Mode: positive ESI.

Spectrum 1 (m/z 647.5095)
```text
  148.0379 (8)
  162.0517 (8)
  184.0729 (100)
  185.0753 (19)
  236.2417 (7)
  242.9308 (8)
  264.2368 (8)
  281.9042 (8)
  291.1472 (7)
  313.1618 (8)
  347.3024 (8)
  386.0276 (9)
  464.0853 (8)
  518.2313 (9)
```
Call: Lipid: SM 30:1;O2 (C35H71N2O6P, [M+H]+). Sum composition; the individual chains are not resolved. tR 9.1 min.

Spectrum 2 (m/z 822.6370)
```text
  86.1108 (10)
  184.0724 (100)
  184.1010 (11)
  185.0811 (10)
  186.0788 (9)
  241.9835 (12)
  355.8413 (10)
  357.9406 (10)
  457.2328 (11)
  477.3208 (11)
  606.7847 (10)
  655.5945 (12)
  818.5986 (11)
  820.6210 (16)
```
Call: ether phosphatidylcholine; PC O-40:5; C48H88NO7P; [M+H]+. tR 8.8 min.
Peak assignments: 457.2328 C23H38O7P+ | 241.9835 C8H5NO6P+ | 185.0811 C9H13O4+

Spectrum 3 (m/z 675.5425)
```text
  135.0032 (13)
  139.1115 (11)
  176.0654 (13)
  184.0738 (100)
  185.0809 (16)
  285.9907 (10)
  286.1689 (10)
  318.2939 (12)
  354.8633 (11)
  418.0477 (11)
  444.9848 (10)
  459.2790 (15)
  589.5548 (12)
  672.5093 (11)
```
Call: Level 3: SM 32:1;O2 | C37H75N2O6P | [M+H]+. tR 8.2 min.
Peak assignments: 139.1115 C9H15O+

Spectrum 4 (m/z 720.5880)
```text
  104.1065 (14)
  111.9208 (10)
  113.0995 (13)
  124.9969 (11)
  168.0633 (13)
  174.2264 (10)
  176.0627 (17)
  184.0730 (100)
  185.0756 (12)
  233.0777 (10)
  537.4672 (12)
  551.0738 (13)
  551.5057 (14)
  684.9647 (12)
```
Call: ether phosphatidylcholine; PC O-32:0; C40H82NO7P; [M+H]+. tR 8.1 min.
Peak assignments: 537.4672 C30H66O5P+ | 233.0777 C6H18O7P+ | 104.1065 C5H14NO+

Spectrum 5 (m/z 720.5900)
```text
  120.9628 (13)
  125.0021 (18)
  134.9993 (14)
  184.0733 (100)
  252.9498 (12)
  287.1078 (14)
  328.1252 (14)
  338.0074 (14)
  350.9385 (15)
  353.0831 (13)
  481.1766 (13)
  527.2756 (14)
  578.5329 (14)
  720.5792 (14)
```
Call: Lipid: PC O-32:0 (C40H82NO7P, [M+H]+). Only the total of carbons and double bonds is known. tR 7.4 min.

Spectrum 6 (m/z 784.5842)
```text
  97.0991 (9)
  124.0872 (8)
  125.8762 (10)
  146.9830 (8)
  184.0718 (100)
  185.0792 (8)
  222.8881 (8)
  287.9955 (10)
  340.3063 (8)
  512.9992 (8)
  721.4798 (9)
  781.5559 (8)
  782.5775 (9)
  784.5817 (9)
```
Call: The ion is C44H83NO8P+. Likely class: Glycerophospholipids. tR 10.6 min.
Peak assignments: 146.9830 C4H4O4P+

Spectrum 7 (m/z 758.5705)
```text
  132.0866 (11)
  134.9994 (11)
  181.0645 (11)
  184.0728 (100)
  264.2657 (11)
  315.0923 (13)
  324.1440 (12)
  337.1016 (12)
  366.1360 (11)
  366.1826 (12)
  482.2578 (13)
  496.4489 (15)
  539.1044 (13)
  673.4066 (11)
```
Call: phosphatidylcholine; PC 34:2; C42H80NO8P; [M+H]+. tR 6.9 min.
Peak assignments: 181.0645 C13H9O+

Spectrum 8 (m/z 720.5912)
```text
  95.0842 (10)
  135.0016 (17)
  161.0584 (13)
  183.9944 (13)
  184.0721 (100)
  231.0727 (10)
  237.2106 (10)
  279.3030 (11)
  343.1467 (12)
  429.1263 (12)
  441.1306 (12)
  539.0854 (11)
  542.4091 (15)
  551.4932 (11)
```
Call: Level 3: PC O-32:0 | C40H82NO7P | [M+H]+. Only the total of carbons and double bonds is known. tR 8.0 min.
Peak assignments: 279.3030 C20H39+

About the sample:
Organism or sample type: Homo sapiens
Mass spectrometer: maXis
Preparation in this study: Sputum thawed, extracted with ethyl acetate/methanol or ethanol, diluted in methanol with ampicillin standard; UPLC Kinetex C18 column, 0.1% formic acid water/acetonitrile gradient, Bruker maXis impact qTOF.
Sample: material: sputum; method: C18 reversed-phase, positive ESI, maXis qTOF
Study: Cross Sectional CF Sputum Samples
Tags: cystic fibrosis, sputum
Repository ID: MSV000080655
